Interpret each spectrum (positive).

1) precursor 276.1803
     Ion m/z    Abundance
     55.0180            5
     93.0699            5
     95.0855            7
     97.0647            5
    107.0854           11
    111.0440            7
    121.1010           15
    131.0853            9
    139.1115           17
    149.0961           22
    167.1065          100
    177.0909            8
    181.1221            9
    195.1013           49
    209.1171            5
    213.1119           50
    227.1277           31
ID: Likely formula C13H22O5 ([M+NH4]+, ion C13H26NO5+). Retention 3.3 min.
Chance of each structure for C13H22O5 [M+NH4]+: dimethyl 4-oxoundecanedioate, COC(=O)CCCCCCC(=O)CCC(=O)OC: 43% | dimethyl 6-oxoundecanedioate, COC(=O)CCCCC(=O)CCCCC(=O)OC: 9% | dimethyl 5-oxoundecanedioate, COC(=O)CCCCCC(=O)CCCC(=O)OC: 6% | dimethyl 2-(4-oxobutyl)heptanedioate, COC(=O)CCCCC(CCCC=O)C(=O)OC: 6% | something else: 36%
Peaks: 227.1277 C12H19O4+ | 213.1119 C11H17O4+ | 209.1171 C12H17O3+ | 195.1013 C11H15O3+ | 181.1221 C11H17O2+ | 177.0909 C11H13O2+ | 167.1065 C10H15O2+ | 149.0961 C10H13O+ | 139.1115 C9H15O+ | 131.0853 C10H11+ | 121.1010 C9H13+ | 111.0440 C6H7O2+ | 107.0854 C8H11+ | 97.0647 C6H9O+ | 95.0855 C7H11+ | 93.0699 C7H9+ | 55.0180 C3H3O+

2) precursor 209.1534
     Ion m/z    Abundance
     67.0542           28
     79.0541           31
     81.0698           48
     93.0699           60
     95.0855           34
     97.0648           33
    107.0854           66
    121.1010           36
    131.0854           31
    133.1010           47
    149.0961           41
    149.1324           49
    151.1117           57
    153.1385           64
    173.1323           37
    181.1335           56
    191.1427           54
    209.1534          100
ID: The ion is C13H21O2+. Retention 3.3 min.
Peaks: 209.1534 precursor | 191.1427 C13H19O+ | 173.1323 C13H17+ | 151.1117 C10H15O+ | 149.1324 C11H17+ | 149.0961 C10H13O+ | 133.1010 C10H13+ | 131.0854 C10H11+ | 121.1010 C9H13+ | 107.0854 C8H11+ | 97.0648 C6H9O+ | 95.0855 C7H11+ | 93.0699 C7H9+ | 81.0698 C6H9+ | 79.0541 C6H7+ | 67.0542 C5H7+

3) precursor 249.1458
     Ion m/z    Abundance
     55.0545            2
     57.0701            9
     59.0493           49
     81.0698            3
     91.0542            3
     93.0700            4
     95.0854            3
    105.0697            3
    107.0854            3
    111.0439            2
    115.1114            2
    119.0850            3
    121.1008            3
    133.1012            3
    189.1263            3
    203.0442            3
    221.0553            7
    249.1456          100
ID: The ion is C13H22NaO3+. This ion alone may not settle the call. Retention 3.3 min.
Peaks: 249.1456 precursor | 133.1012 C10H13+ | 121.1008 C9H13+ | 119.0850 C9H11+ | 115.1114 C7H15O+ | 111.0439 C6H7O2+ | 107.0854 C8H11+ | 105.0697 C8H9+ | 95.0854 C7H11+ | 93.0700 C7H9+ | 91.0542 C7H7+ | 81.0698 C6H9+ | 59.0493 C3H7O+ | 57.0701 C4H9+ | 55.0545 C4H7+

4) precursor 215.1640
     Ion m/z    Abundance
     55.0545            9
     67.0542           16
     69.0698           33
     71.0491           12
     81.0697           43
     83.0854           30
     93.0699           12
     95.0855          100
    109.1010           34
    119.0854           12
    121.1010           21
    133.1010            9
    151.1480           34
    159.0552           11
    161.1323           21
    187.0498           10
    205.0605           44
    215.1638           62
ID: Likely formula C12H22O3 ([M+H]+, ion C12H23O3+). Retention 3.3 min.
Peaks: 215.1638 precursor | 161.1323 C12H17+ | 151.1480 C11H19+ | 133.1010 C10H13+ | 121.1010 C9H13+ | 119.0854 C9H11+ | 109.1010 C8H13+ | 95.0855 C7H11+ | 93.0699 C7H9+ | 83.0854 C6H11+ | 81.0697 C6H9+ | 71.0491 C4H7O+ | 69.0698 C5H9+ | 67.0542 C5H7+ | 55.0545 C4H7+

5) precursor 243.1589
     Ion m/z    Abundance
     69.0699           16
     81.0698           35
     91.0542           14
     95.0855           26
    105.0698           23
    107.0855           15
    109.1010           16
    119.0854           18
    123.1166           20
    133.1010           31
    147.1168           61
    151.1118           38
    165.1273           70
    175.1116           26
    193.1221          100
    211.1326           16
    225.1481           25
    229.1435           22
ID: The ion is C13H23O4+. Retention 3.3 min.
Peaks: 229.1435 C12H21O4+ | 225.1481 C13H21O3+ | 211.1326 C12H19O3+ | 193.1221 C12H17O2+ | 175.1116 C12H15O+ | 165.1273 C11H17O+ | 151.1118 C10H15O+ | 147.1168 C11H15+ | 133.1010 C10H13+ | 123.1166 C9H15+ | 119.0854 C9H11+ | 109.1010 C8H13+ | 107.0855 C8H11+ | 105.0698 C8H9+ | 95.0855 C7H11+ | 91.0542 C7H7+ | 81.0698 C6H9+ | 69.0699 C5H9+

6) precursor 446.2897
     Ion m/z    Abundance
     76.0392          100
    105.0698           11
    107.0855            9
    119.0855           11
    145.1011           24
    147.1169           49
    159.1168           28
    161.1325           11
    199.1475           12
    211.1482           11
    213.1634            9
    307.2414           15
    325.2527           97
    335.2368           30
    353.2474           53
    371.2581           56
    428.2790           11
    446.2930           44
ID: The ion is C24H41NNaO5+. This ion alone may not settle the call. Retention 3.3 min.
Peaks: 446.2930 precursor | 428.2790 C24H39NNaO4+ | 371.2581 C24H35O3+ | 353.2474 C24H33O2+ | 325.2527 C23H33O+ | 307.2414 C23H31+ | 213.1634 C16H21+ | 211.1482 C16H19+ | 199.1475 C15H19+ | 161.1325 C12H17+ | 159.1168 C12H15+ | 147.1169 C11H15+ | 145.1011 C11H13+ | 119.0855 C9H11+ | 107.0855 C8H11+ | 105.0698 C8H9+ | 76.0392 C2H6NO2+

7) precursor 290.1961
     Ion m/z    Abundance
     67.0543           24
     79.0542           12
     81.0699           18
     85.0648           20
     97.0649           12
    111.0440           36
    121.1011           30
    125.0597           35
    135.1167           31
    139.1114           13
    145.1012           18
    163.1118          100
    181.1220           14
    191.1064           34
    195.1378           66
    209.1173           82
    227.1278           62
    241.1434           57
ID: Likely formula C14H24O5 ([M+NH4]+, ion C14H28NO5+). Retention 3.4 min.
Peaks: 241.1434 C13H21O4+ | 227.1278 C12H19O4+ | 209.1173 C12H17O3+ | 195.1378 C12H19O2+ | 191.1064 C12H15O2+ | 181.1220 C11H17O2+ | 163.1118 C11H15O+ | 145.1012 C11H13+ | 139.1114 C9H15O+ | 135.1167 C10H15+ | 125.0597 C7H9O2+ | 121.1011 C9H13+ | 111.0440 C6H7O2+ | 97.0649 C6H9O+ | 85.0648 C5H9O+ | 81.0699 C6H9+ | 79.0542 C6H7+ | 67.0543 C5H7+

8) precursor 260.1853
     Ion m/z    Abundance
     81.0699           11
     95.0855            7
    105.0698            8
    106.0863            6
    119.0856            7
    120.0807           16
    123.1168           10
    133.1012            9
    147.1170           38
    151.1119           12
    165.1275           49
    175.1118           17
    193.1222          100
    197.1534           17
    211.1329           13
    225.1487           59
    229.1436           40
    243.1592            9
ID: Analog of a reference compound (NC(CCCCCC(=O)O)CCCCC(=O)O); mass difference +14.0157, +CH2. Formula C13H25NO4, [M+H]+. The formula is firmer than the structure. Retention 3.4 min.
Peaks: 243.1592 C13H23O4+ | 229.1436 C12H21O4+ | 225.1487 C13H21O3+ | 211.1329 C12H19O3+ | 193.1222 C12H17O2+ | 175.1118 C12H15O+ | 165.1275 C11H17O+ | 151.1119 C10H15O+ | 147.1170 C11H15+ | 133.1012 C10H13+ | 123.1168 C9H15+ | 119.0856 C9H11+ | 105.0698 C8H9+ | 95.0855 C7H11+ | 81.0699 C6H9+

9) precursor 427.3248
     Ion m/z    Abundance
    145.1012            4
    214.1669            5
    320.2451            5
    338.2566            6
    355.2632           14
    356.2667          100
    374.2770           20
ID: Unassigned. Retention 3.4 min.

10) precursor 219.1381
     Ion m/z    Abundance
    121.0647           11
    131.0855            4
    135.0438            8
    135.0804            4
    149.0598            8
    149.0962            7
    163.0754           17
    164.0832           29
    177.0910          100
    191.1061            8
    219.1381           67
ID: The ion is C14H19O2+. Retention 3.4 min.
Chance of each structure for C14H18O2 [M+H]+: 2,2,7,7-tetramethyl-3,6-dihydrofuro[3,2-g][1]benzofuran, CC1(C)Cc2ccc3c(c2O1)OC(C)(C)C3: 12% | 3,8-dimethyl-2,3,4,7,8,9-hexahydropyrano[2,3-g]chromene, CC1COc2cc3c(cc2C1)OCC(C)C3: 5% | 2,2-dimethyl-7-(2-methylprop-2-enoxy)-3H-1-benzofuran, C=C(C)COc1cccc2c1OC(C)(C)C2: 4% | something else: 79%
Peaks: 219.1381 precursor | 191.1061 C12H15O2+ | 177.0910 C11H13O2+ | 164.0832 C10H12O2+• | 163.0754 C10H11O2+ | 149.0962 C10H13O+ | 149.0598 C9H9O2+ | 135.0804 C9H11O+ | 135.0438 C8H7O2+ | 131.0855 C10H11+ | 121.0647 C8H9O+

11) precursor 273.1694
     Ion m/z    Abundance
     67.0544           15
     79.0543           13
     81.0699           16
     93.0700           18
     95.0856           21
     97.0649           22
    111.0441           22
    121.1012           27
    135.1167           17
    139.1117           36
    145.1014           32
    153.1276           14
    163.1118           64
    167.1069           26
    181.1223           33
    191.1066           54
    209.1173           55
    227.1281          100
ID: Likely formula C14H24O5 ([M+H]+, ion C14H25O5+). Retention 3.4 min.
Peaks: 227.1281 C12H19O4+ | 209.1173 C12H17O3+ | 191.1066 C12H15O2+ | 181.1223 C11H17O2+ | 167.1069 C10H15O2+ | 163.1118 C11H15O+ | 153.1276 C10H17O+ | 145.1014 C11H13+ | 139.1117 C9H15O+ | 135.1167 C10H15+ | 121.1012 C9H13+ | 111.0441 C6H7O2+ | 97.0649 C6H9O+ | 95.0856 C7H11+ | 93.0700 C7H9+ | 81.0699 C6H9+ | 79.0543 C6H7+ | 67.0544 C5H7+

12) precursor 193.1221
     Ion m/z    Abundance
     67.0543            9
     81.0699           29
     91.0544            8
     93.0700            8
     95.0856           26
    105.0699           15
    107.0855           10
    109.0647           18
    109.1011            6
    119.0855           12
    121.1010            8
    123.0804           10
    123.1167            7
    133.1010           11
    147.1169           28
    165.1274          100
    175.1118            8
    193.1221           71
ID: The ion is C12H17O2+. Retention 3.4 min.
Peaks: 193.1221 precursor | 175.1118 C12H15O+ | 165.1274 C11H17O+ | 147.1169 C11H15+ | 133.1010 C10H13+ | 123.1167 C9H15+ | 123.0804 C8H11O+ | 121.1010 C9H13+ | 119.0855 C9H11+ | 109.1011 C8H13+ | 109.0647 C7H9O+ | 107.0855 C8H11+ | 105.0699 C8H9+ | 95.0856 C7H11+ | 93.0700 C7H9+ | 91.0544 C7H7+ | 81.0699 C6H9+ | 67.0543 C5H7+

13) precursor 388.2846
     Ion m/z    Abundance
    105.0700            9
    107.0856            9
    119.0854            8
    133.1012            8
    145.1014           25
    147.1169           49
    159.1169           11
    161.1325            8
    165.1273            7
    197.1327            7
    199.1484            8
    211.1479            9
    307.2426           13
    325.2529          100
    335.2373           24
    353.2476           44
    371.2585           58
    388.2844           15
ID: The ion is C24H38NO3+. Class: Steroids and steroid derivatives. Retention 3.5 min.
Peaks: 388.2844 precursor | 371.2585 C24H35O3+ | 353.2476 C24H33O2+ | 335.2373 C24H31O+ | 325.2529 C23H33O+ | 307.2426 C23H31+ | 211.1479 C16H19+ | 199.1484 C15H19+ | 197.1327 C15H17+ | 165.1273 C11H17O+ | 161.1325 C12H17+ | 159.1169 C12H15+ | 147.1169 C11H15+ | 145.1014 C11H13+ | 133.1012 C10H13+ | 119.0854 C9H11+ | 107.0856 C8H11+ | 105.0700 C8H9+

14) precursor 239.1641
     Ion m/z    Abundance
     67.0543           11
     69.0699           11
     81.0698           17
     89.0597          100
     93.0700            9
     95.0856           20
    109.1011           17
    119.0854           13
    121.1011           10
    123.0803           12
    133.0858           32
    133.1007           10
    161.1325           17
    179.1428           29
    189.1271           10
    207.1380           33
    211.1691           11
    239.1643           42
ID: The ion is C14H23O3+. Retention 3.5 min.
Peaks: 239.1643 precursor | 211.1691 C13H23O2+ | 207.1380 C13H19O2+ | 189.1271 C13H17O+ | 179.1428 C12H19O+ | 161.1325 C12H17+ | 133.1007 C10H13+ | 123.0803 C8H11O+ | 121.1011 C9H13+ | 119.0854 C9H11+ | 109.1011 C8H13+ | 95.0856 C7H11+ | 93.0700 C7H9+ | 81.0698 C6H9+ | 69.0699 C5H9+ | 67.0543 C5H7+

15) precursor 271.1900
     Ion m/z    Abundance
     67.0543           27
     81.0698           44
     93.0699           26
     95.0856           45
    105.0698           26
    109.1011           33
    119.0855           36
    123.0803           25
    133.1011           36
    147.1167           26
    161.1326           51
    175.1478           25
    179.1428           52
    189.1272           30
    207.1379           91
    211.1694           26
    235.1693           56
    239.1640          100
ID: Likely formula C15H26O4 ([M+H]+, ion C15H27O4+). Retention 3.5 min.
Peaks: 239.1640 C14H23O3+ | 235.1693 C15H23O2+ | 211.1694 C13H23O2+ | 207.1379 C13H19O2+ | 189.1272 C13H17O+ | 179.1428 C12H19O+ | 175.1478 C13H19+ | 161.1326 C12H17+ | 147.1167 C11H15+ | 133.1011 C10H13+ | 123.0803 C8H11O+ | 119.0855 C9H11+ | 109.1011 C8H13+ | 105.0698 C8H9+ | 95.0856 C7H11+ | 93.0699 C7H9+ | 81.0698 C6H9+ | 67.0543 C5H7+

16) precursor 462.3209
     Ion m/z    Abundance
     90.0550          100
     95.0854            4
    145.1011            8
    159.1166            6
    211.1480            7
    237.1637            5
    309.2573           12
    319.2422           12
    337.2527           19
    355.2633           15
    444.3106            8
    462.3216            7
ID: Likely formula C27H43NO5 ([M+H]+, ion C27H44NO5+). Retention 3.6 min.
Peaks: 462.3216 precursor | 444.3106 C27H42NO4+ | 355.2633 C24H35O2+ | 337.2527 C24H33O+ | 319.2422 C24H31+ | 309.2573 C23H33+ | 237.1637 C18H21+ | 211.1480 C16H19+ | 159.1166 C12H15+ | 145.1011 C11H13+ | 95.0854 C7H11+ | 90.0550 C3H8NO2+

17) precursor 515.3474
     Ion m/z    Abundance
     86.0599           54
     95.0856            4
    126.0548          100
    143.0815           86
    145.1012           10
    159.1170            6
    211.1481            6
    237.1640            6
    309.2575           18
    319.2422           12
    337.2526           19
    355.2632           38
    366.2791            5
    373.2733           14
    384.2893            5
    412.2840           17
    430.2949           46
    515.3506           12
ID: The ion is C30H47N2O5+. Retention 3.6 min.
Peaks: 515.3506 precursor | 430.2949 C26H40NO4+ | 412.2840 C26H38NO3+ | 384.2893 C25H38NO2+ | 373.2733 C24H37O3+ | 366.2791 C25H36NO+ | 355.2632 C24H35O2+ | 337.2526 C24H33O+ | 319.2422 C24H31+ | 309.2575 C23H33+ | 237.1640 C18H21+ | 211.1481 C16H19+ | 159.1170 C12H15+ | 145.1012 C11H13+ | 143.0815 C6H11N2O2+ | 126.0548 C6H8NO2+ | 95.0856 C7H11+ | 86.0599 C4H8NO+

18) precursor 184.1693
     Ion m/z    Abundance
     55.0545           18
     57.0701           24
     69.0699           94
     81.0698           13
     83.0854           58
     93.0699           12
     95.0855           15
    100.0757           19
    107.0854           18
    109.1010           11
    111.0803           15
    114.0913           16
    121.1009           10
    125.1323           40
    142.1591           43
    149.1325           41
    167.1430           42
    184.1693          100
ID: The ion is C11H22NO+. Retention 3.6 min.
Chance of each structure for C11H23NO2 [M+H-H2O]+: 3-hydroxyundecanamide, CCCCCCCCC(O)CC(N)=O: 23% | something else: 77%
Peaks: 184.1693 precursor | 167.1430 C11H19O+ | 149.1325 C11H17+ | 142.1591 C9H20N+ | 125.1323 C9H17+ | 121.1009 C9H13+ | 114.0913 C6H12NO+ | 111.0803 C7H11O+ | 109.1010 C8H13+ | 107.0854 C8H11+ | 100.0757 C5H10NO+ | 95.0855 C7H11+ | 93.0699 C7H9+ | 83.0854 C6H11+ | 81.0698 C6H9+ | 69.0699 C5H9+ | 57.0701 C4H9+ | 55.0545 C4H7+

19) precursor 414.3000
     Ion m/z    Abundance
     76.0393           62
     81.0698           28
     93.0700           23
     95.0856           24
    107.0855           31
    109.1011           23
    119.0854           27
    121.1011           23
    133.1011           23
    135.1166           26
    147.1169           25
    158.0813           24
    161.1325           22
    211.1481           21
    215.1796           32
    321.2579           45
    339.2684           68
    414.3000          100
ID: The ion is C26H40NO3+. Class: Steroids and steroid derivatives. May be an in-source fragment. Retention 3.6 min.
Peaks: 414.3000 precursor | 339.2684 C24H35O+ | 321.2579 C24H33+ | 215.1796 C16H23+ | 211.1481 C16H19+ | 161.1325 C12H17+ | 158.0813 C7H12NO3+ | 147.1169 C11H15+ | 135.1166 C10H15+ | 133.1011 C10H13+ | 121.1011 C9H13+ | 119.0854 C9H11+ | 109.1011 C8H13+ | 107.0855 C8H11+ | 95.0856 C7H11+ | 93.0700 C7H9+ | 81.0698 C6H9+ | 76.0393 C2H6NO2+

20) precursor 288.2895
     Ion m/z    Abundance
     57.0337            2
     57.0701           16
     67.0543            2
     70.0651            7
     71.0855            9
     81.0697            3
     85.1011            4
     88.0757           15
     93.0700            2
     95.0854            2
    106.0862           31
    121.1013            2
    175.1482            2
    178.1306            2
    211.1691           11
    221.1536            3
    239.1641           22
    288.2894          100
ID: The ion is C17H38NO2+. Retention 3.6 min.
Peaks: 288.2894 precursor | 121.1013 C9H13+ | 95.0854 C7H11+ | 93.0700 C7H9+ | 85.1011 C6H13+ | 81.0697 C6H9+ | 71.0855 C5H11+ | 67.0543 C5H7+ | 57.0701 C4H9+ | 57.0337 C3H5O+

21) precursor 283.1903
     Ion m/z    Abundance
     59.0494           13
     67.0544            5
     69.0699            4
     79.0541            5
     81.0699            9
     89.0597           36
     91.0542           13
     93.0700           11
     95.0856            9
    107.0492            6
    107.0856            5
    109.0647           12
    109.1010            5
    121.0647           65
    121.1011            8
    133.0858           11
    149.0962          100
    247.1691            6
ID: Likely formula C16H26O4 ([M+H]+, ion C16H27O4+). Retention 3.6 min.
Peaks: 247.1691 C16H23O2+ | 149.0962 C10H13O+ | 121.1011 C9H13+ | 121.0647 C8H9O+ | 109.1010 C8H13+ | 109.0647 C7H9O+ | 107.0856 C8H11+ | 107.0492 C7H7O+ | 95.0856 C7H11+ | 93.0700 C7H9+ | 91.0542 C7H7+ | 81.0699 C6H9+ | 79.0541 C6H7+ | 69.0699 C5H9+ | 67.0544 C5H7+ | 59.0494 C3H7O+

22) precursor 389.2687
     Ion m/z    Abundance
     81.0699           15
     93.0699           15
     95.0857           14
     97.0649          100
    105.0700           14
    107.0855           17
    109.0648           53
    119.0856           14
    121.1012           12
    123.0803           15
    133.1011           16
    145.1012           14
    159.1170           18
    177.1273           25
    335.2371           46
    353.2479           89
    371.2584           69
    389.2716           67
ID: C24H37O4+ fits the precursor and fragments; [M+H]+ of C24H36O4. Structure not assigned. Retention 3.7 min.
Peaks: 389.2716 precursor | 371.2584 C24H35O3+ | 353.2479 C24H33O2+ | 335.2371 C24H31O+ | 177.1273 C12H17O+ | 159.1170 C12H15+ | 145.1012 C11H13+ | 133.1011 C10H13+ | 123.0803 C8H11O+ | 121.1012 C9H13+ | 119.0856 C9H11+ | 109.0648 C7H9O+ | 107.0855 C8H11+ | 105.0700 C8H9+ | 97.0649 C6H9O+ | 95.0857 C7H11+ | 93.0699 C7H9+ | 81.0699 C6H9+

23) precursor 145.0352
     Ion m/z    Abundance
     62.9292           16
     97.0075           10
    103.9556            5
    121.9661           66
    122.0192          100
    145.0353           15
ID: No confident match or formula. Retention 3.7 min.

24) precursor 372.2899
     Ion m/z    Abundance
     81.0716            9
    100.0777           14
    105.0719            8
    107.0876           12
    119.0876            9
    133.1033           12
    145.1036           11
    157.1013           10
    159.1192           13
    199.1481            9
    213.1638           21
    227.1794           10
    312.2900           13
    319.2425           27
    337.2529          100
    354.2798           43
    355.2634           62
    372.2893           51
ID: The ion is C24H38NO2+. Retention 3.7 min.
Peaks: 372.2893 precursor | 355.2634 C24H35O2+ | 354.2798 C24H36NO+ | 337.2529 C24H33O+ | 319.2425 C24H31+ | 227.1794 C17H23+ | 213.1638 C16H21+ | 199.1481 C15H19+ | 157.1013 C12H13+

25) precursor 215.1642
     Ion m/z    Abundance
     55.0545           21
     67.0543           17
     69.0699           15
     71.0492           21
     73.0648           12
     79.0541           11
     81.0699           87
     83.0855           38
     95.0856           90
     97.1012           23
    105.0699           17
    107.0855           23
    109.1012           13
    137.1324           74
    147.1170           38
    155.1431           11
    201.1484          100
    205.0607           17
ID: Likely formula C12H22O3 ([M+H]+, ion C12H23O3+). Retention 3.7 min.
Peaks: 201.1484 C11H21O3+ | 155.1431 C10H19O+ | 147.1170 C11H15+ | 137.1324 C10H17+ | 109.1012 C8H13+ | 107.0855 C8H11+ | 105.0699 C8H9+ | 97.1012 C7H13+ | 95.0856 C7H11+ | 83.0855 C6H11+ | 81.0699 C6H9+ | 79.0541 C6H7+ | 73.0648 C4H9O+ | 71.0492 C4H7O+ | 69.0699 C5H9+ | 67.0543 C5H7+ | 55.0545 C4H7+

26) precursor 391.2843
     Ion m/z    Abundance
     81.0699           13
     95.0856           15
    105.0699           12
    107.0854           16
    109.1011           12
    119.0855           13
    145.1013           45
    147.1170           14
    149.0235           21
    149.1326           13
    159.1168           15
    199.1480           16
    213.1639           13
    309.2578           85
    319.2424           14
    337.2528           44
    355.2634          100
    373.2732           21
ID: Level 2: 12-Ketolithocholic acid | C24H38O4 | [M+H]+ | C1CC2C(CC(=O)C3(C)C(C(C)CCC(=O)O)CCC23)C2(C)CCC(O)CC12. Retention 3.7 min.
Peaks: 373.2732 C24H37O3+ | 355.2634 C24H35O2+ | 337.2528 C24H33O+ | 319.2424 C24H31+ | 309.2578 C23H33+ | 213.1639 C16H21+ | 199.1480 C15H19+ | 159.1168 C12H15+ | 149.1326 C11H17+ | 147.1170 C11H15+ | 145.1013 C11H13+ | 119.0855 C9H11+ | 109.1011 C8H13+ | 107.0854 C8H11+ | 105.0699 C8H9+ | 95.0856 C7H11+ | 81.0699 C6H9+

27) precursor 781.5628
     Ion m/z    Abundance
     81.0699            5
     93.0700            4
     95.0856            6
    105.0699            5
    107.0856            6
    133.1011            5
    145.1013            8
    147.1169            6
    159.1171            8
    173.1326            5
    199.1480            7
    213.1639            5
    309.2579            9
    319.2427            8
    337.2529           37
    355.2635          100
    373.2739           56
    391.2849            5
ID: The ion is C48H77O8+. Retention 3.8 min.
Peaks: 391.2849 C24H39O4+ | 373.2739 C24H37O3+ | 355.2635 C24H35O2+ | 337.2529 C24H33O+ | 319.2427 C24H31+ | 309.2579 C23H33+ | 213.1639 C16H21+ | 199.1480 C15H19+ | 173.1326 C13H17+ | 159.1171 C12H15+ | 147.1169 C11H15+ | 145.1013 C11H13+ | 133.1011 C10H13+ | 107.0856 C8H11+ | 105.0699 C8H9+ | 95.0856 C7H11+ | 93.0700 C7H9+ | 81.0699 C6H9+

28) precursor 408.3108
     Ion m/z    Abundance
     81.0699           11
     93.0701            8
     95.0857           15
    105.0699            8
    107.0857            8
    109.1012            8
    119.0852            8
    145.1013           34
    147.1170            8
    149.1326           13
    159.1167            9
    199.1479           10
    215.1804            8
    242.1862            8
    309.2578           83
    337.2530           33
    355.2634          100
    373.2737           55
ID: Tentative: 12-Ketolithocholic acid (C24H38O4, [M+NH4]+), CC(CCC(=O)O)C1CCC2C3CCC4CC(O)CCC4(C)C3CC(=O)C12C, or a close isomer. Retention 3.8 min.
Peaks: 373.2737 C24H37O3+ | 355.2634 C24H35O2+ | 337.2530 C24H33O+ | 309.2578 C23H33+ | 215.1804 C16H23+ | 199.1479 C15H19+ | 159.1167 C12H15+ | 149.1326 C11H17+ | 147.1170 C11H15+ | 145.1013 C11H13+ | 119.0852 C9H11+ | 109.1012 C8H13+ | 107.0857 C8H11+ | 105.0699 C8H9+ | 95.0857 C7H11+ | 93.0701 C7H9+ | 81.0699 C6H9+

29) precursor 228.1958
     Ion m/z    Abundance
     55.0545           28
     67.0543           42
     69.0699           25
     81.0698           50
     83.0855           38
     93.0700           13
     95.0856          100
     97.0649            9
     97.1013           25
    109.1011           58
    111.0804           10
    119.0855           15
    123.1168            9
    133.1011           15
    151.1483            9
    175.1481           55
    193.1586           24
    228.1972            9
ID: The ion is C13H26NO2+. Retention 3.8 min.
Peaks: 228.1972 precursor | 193.1586 C13H21O+ | 175.1481 C13H19+ | 151.1483 C11H19+ | 133.1011 C10H13+ | 123.1168 C9H15+ | 119.0855 C9H11+ | 111.0804 C7H11O+ | 109.1011 C8H13+ | 97.1013 C7H13+ | 97.0649 C6H9O+ | 95.0856 C7H11+ | 93.0700 C7H9+ | 83.0855 C6H11+ | 81.0698 C6H9+ | 69.0699 C5H9+ | 67.0543 C5H7+ | 55.0545 C4H7+

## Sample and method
Source given for the study: community of bacterial strains
Acquired on: Q Exactive Plus
Preparation in this study: Strains grown in marine broth 14 days at 25 C, ethyl acetate extraction, C18 SPE cleanup, Hypersil GOLD C18 column, Q Exactive Plus, positive mode data-dependent MS/MS.
Medium: marine broth
Method: Q Exactive Plus, C18, positive mode
Material: bacterial culture ethyl acetate extract
Extract: ethyl acetate
Setting: sponge inner cup
Data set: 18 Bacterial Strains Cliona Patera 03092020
